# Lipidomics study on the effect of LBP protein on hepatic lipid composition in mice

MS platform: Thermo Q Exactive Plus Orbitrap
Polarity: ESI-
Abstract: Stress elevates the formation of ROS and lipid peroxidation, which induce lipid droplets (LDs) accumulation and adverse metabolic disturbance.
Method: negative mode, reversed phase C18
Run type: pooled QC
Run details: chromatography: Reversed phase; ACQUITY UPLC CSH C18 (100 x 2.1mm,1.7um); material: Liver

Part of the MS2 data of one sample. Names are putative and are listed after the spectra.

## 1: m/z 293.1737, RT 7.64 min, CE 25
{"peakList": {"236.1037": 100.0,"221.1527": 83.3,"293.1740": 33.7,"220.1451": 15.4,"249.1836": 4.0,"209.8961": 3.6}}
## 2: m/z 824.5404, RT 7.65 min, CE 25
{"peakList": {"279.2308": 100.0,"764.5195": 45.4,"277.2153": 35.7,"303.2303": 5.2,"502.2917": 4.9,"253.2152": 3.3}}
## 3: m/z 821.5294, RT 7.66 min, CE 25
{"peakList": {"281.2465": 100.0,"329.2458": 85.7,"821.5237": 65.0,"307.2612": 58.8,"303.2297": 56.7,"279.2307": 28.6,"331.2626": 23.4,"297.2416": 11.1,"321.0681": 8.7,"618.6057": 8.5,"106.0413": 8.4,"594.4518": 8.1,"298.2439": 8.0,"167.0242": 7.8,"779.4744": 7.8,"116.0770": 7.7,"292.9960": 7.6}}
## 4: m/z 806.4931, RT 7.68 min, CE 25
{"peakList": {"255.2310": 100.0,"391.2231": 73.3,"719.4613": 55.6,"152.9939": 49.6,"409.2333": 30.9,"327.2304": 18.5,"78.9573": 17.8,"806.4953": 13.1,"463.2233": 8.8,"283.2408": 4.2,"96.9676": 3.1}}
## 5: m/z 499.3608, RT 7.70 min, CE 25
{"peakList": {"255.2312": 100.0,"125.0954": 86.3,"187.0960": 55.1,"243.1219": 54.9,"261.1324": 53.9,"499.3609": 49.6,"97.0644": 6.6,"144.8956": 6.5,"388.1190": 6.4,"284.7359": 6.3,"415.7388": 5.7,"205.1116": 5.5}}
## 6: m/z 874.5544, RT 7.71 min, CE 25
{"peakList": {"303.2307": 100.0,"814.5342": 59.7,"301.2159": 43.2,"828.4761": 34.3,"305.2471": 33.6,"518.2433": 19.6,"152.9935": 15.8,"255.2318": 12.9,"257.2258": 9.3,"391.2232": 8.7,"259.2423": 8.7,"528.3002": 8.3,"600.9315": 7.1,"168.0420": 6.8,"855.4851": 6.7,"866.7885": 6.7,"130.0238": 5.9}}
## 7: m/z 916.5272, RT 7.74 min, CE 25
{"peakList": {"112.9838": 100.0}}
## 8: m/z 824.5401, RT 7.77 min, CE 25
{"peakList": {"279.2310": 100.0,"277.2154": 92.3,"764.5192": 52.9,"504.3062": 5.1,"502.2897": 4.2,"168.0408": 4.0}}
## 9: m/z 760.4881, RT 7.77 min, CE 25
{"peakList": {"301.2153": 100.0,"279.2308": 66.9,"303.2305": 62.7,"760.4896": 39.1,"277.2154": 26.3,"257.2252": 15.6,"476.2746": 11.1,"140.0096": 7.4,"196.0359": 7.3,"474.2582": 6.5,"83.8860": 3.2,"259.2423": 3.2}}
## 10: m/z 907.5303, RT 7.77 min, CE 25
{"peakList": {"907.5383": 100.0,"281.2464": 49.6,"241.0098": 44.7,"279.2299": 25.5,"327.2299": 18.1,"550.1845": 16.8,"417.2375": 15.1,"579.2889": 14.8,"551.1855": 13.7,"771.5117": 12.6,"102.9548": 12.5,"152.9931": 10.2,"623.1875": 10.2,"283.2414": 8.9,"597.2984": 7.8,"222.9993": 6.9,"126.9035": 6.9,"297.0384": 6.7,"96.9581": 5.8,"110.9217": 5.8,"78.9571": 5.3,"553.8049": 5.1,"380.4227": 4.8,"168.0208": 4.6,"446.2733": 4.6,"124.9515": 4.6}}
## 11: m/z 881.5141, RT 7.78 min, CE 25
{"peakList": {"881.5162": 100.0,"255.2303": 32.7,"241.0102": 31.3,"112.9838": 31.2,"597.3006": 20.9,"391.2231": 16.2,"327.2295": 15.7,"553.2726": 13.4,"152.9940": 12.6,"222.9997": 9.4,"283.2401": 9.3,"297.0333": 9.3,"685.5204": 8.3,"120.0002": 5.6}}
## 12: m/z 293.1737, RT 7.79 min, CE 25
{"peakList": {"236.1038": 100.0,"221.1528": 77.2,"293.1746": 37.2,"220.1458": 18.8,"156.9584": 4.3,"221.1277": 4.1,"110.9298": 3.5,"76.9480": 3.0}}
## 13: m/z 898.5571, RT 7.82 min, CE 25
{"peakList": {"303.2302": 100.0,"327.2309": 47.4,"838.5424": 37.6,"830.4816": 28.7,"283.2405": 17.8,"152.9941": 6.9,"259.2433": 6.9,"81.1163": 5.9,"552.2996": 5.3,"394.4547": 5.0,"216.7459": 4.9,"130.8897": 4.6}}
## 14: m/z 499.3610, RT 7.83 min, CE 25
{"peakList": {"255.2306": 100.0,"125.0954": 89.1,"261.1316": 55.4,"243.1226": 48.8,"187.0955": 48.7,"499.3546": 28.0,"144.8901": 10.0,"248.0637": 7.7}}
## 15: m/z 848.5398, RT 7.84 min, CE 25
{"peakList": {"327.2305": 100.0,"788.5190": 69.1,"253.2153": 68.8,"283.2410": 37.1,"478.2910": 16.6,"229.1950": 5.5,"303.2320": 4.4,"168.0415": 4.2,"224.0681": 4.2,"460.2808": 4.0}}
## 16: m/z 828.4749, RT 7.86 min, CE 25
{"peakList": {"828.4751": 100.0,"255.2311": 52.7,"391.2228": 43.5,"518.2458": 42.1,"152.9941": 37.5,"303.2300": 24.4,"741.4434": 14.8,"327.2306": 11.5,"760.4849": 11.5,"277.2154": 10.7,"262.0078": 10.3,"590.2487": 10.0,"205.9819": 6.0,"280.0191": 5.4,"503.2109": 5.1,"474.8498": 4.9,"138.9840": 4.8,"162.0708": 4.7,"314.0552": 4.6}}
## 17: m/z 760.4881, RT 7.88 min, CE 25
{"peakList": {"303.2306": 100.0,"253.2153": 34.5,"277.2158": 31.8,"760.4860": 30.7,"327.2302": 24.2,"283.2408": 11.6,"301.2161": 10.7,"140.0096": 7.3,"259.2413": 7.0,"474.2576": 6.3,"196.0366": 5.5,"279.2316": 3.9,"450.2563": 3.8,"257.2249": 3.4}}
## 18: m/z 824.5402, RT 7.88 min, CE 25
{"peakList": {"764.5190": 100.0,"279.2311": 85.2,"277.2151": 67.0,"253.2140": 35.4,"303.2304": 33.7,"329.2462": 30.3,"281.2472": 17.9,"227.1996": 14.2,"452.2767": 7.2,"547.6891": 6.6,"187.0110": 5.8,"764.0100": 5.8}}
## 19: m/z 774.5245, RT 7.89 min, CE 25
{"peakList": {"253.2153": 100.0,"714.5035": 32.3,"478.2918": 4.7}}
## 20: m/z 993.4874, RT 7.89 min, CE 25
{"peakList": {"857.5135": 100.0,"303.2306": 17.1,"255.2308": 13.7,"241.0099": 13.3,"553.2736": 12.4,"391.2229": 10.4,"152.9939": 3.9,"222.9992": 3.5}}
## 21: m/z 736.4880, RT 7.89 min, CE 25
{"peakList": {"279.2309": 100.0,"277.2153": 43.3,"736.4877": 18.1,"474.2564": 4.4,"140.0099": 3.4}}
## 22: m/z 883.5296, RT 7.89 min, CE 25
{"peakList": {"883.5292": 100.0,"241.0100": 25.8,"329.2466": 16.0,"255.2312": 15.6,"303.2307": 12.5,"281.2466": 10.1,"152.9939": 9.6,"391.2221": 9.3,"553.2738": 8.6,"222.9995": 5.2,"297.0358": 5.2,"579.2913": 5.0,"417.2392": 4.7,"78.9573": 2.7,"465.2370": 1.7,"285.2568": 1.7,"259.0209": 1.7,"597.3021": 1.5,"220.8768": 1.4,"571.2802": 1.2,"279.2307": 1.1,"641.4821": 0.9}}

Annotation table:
1 (293.1737): Ion C17H25O4-, likely [M-H]- of C17H26O4; structure open.
Ranked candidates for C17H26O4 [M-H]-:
37% CC(C)(C)C1=CC(O)(CCC(=O)O)C=C(C(C)(C)C)C1=O
4% CCOC(=O)C1=CC(O)(C(C)(C)C)C(=O)C(C(C)(C)C)=C1
4% (3,5-ditert-butyl-4-hydroxyphenyl) 3-hydroxypropanoate, CC(C)(C)c1cc(OC(=O)CCO)cc(C(C)(C)C)c1O
55% other
Peak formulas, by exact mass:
220.1451 C14H20O2-•
221.1527 C14H21O2- (C3H4O2 lost)
236.1037 C13H16O4-•
249.1836 C16H25O2- (CO2 lost)
293.1740 C17H25O4- (precursor)
2 (824.5404): PC 18:2_18:3, C44H78NO8P, [M+HCOO]-; phosphatidylcholine by its class-specific fragments.
Peak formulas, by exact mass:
277.2153 C18H29O2-
279.2308 C18H31O2-
303.2303 C20H31O2-
764.5195 C43H75NO8P- (C2H4O2 lost)
3 (821.5294): Ion C46H78O10P-, likely [M-H]- of C46H79O10P; structure open. Class: Glycerophospholipids.
Peak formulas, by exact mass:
279.2307 C18H31O2-
281.2465 C18H33O2-
297.2416 C18H33O3-
303.2297 C20H31O2-
307.2612 C20H35O2-
329.2458 C22H33O2-
331.2626 C22H35O2-
821.5237 C46H78O10P- (precursor)
4 (806.4931): Level 3: PS 16:0_22:6 | C44H74NO10P | [M-H]-. Chain lengths come from the fragments; sn-positions and double-bond positions are open.
Peak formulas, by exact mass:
152.9939 C3H6O5P-
255.2310 C16H31O2-
283.2408 C21H31-
327.2304 C22H31O2-
391.2231 C19H36O6P-
409.2333 C19H38O7P-
463.2233 C25H36O6P-
719.4613 C41H68O8P- (C3H5NO2 lost)
806.4953 C44H73NO10P- (precursor)
5 (499.3608): Ion formula C28H51O7-; adduct and structure open. Class: Glycerolipids.
Peak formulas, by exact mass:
97.0644 C6H9O-
125.0954 C8H13O-
187.0960 C9H15O4-
243.1219 C12H19O5-
255.2312 C16H31O2-
261.1324 C12H21O6-
499.3609 C28H51O7- (precursor)
6 (874.5544): Fragments are those of a phosphatidylcholine. Mass fits PC 40:8, C48H80NO8P, as [M+HCOO]-.
Peak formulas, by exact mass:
168.0420 C4H11NO4P-
255.2318 C16H31O2-
257.2258 C19H29-
301.2159 C20H29O2-
303.2307 C20H31O2-
305.2471 C20H33O2-
391.2232 C19H36O6P-
814.5342 C47H77NO8P- (C2H4O2 lost)
7 (916.5272): Ion formula C48H80NNaO12P-; adduct and structure open. Another ion of the same compound would help confirm this.
Peak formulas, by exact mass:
112.9838 C2H2NaO4-
8 (824.5401): Lipid: PC 18:2_18:3 (C44H78NO8P, [M+HCOO]-).
Peak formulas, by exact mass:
168.0408 C4H11NO4P-
277.2154 C18H29O2-
279.2310 C18H31O2-
502.2897 C25H45NO7P-
504.3062 C25H47NO7P-
764.5192 C43H75NO8P- (C2H4O2 lost)
9 (760.4881): Lipid: PE 38:7 (C43H72NO8P, [M-H]-).
Peak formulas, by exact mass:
196.0359 C5H11NO5P-
257.2252 C19H29-
277.2154 C18H29O2-
279.2308 C18H31O2-
301.2153 C20H29O2-
303.2305 C20H31O2-
474.2582 C23H41NO7P-
476.2746 C23H43NO7P-
760.4896 C43H71NO8P- (precursor)
10 (907.5303): Head-group and chain ions give phosphatidylinositol: PI 18:1_22:6, C49H81O13P, [M-H]-.
Peak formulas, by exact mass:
222.9993 C6H8O7P-
241.0098 C6H10O8P-
279.2299 C18H31O2-
281.2464 C18H33O2-
283.2414 C21H31-
297.0384 C16H9O6-
327.2299 C22H31O2-
417.2375 C21H38O6P-
551.1855 C23H36O13P-
579.2889 C27H48O11P-
597.2984 C27H50O12P-
771.5117 C42H76O10P- (C7H4O3 lost)
11 (881.5141): Fragments are those of a phosphatidylinositol. Mass fits PI 16:0_22:6, C47H79O13P, as [M-H]-.
Peak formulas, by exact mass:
152.9940 C3H6O5P-
222.9997 C6H8O7P-
241.0102 C6H10O8P-
255.2303 C16H31O2-
283.2401 C21H31-
327.2295 C22H31O2-
391.2231 C19H36O6P-
553.2726 C25H46O11P-
597.3006 C27H50O12P-
685.5204 C39H73O9- (C8H5O4P lost)
881.5162 C47H78O13P- (precursor)
12 (293.1737): Ion C17H25O4-, likely [M-H]- of C17H26O4; structure open.
Ranked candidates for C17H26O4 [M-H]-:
37% CC(C)(C)C1=CC(O)(CCC(=O)O)C=C(C(C)(C)C)C1=O
4% CCOC(=O)C1=CC(O)(C(C)(C)C)C(=O)C(C(C)(C)C)=C1
4% (3,5-ditert-butyl-4-hydroxyphenyl) 3-hydroxypropanoate, CC(C)(C)c1cc(OC(=O)CCO)cc(C(C)(C)C)c1O
55% other
Peak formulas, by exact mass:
220.1458 C14H20O2-•
221.1528 C14H21O2- (C3H4O2 lost)
236.1038 C13H16O4-•
293.1746 C17H25O4- (precursor)
13 (898.5571): Ion formula C51H81NO10P-; adduct and structure open. Class: Glycerophospholipids.
Peak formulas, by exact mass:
152.9941 C3H6O5P-
283.2405 C21H31-
303.2302 C20H31O2-
327.2309 C22H31O2-
830.4816 C50H71O8P-•
14 (499.3610): Ion formula C28H51O7-; adduct and structure open. Class: Glycerolipids.
Peak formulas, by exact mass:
125.0954 C8H13O-
187.0955 C9H15O4-
243.1226 C12H19O5-
255.2306 C16H31O2-
261.1316 C12H21O6-
499.3546 C28H51O7- (precursor)
15 (848.5398): [M+HCOO]- of PC 16:1_22:6, C46H78NO8P (rule-based lipid annotation).
Peak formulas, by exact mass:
168.0415 C4H11NO4P-
224.0681 C7H15NO5P-
229.1950 C17H25-
253.2153 C16H29O2-
283.2410 C21H31-
327.2305 C22H31O2-
478.2910 C23H45NO7P-
788.5190 C45H75NO8P- (C2H4O2 lost)
16 (828.4749): Ion formula C44H72NNaO10P-; adduct and structure open. Class: Glycerophospholipids. Another ion of the same compound would help confirm this.
Peak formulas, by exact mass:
205.9819 C3H6NNaO6P-
255.2311 C16H31O2-
262.0078 C6H10NNaO7P-
277.2154 C18H29O2-
280.0191 C6H12NNaO8P-
303.2300 C20H31O2-
327.2306 C22H31O2-
518.2458 C22H42NNaO9P-
590.2487 C30H41NO9P-
828.4751 C44H72NNaO10P- (precursor)
17 (760.4881): Level 3: PE 38:7 | C43H72NO8P | [M-H]-.
Peak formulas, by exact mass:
196.0366 C5H11NO5P-
253.2153 C16H29O2-
259.2413 C19H31-
277.2158 C18H29O2-
283.2408 C21H31-
303.2306 C20H31O2-
327.2302 C22H31O2-
474.2576 C23H41NO7P-
760.4860 C43H71NO8P- (precursor)
18 (824.5402): PC 36:5, C44H78NO8P, [M+HCOO]-; phosphatidylcholine by its class-specific fragments.
Peak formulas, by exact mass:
227.1996 C14H27O2-
277.2151 C18H29O2-
279.2311 C18H31O2-
281.2472 C18H33O2-
303.2304 C20H31O2-
329.2462 C22H33O2-
452.2767 C28H38NO4-
764.5190 C43H75NO8P- (C2H4O2 lost)
19 (774.5245): PC 16:1_16:1, C40H76NO8P, [M+HCOO]-; phosphatidylcholine by its class-specific fragments. Chain lengths come from the fragments; sn-positions and double-bond positions are open.
Peak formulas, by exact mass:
253.2153 C16H29O2-
714.5035 C39H73NO8P- (C2H4O2 lost)
20 (993.4874): No confident match or formula.
21 (736.4880): [M-H]- of PE 18:2_18:3, C41H72NO8P (rule-based lipid annotation).
Peak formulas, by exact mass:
277.2153 C18H29O2-
279.2309 C18H31O2-
736.4877 C41H71NO8P- (precursor)
22 (883.5296): [M-H]- of PI 38:5, C47H81O13P (rule-based lipid annotation).
Peak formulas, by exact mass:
152.9939 C3H6O5P-
222.9995 C6H8O7P-
241.0100 C6H10O8P-
255.2312 C16H31O2-
259.0209 C6H12O9P-
279.2307 C18H31O2-
281.2466 C18H33O2-
285.2568 C21H33-
297.0358 C9H14O9P-
303.2307 C20H31O2-
329.2466 C22H33O2-
391.2221 C19H36O6P-
465.2370 C25H38O6P-
553.2738 C25H46O11P-
579.2913 C27H48O11P-
883.5292 C47H80O13P- (precursor)
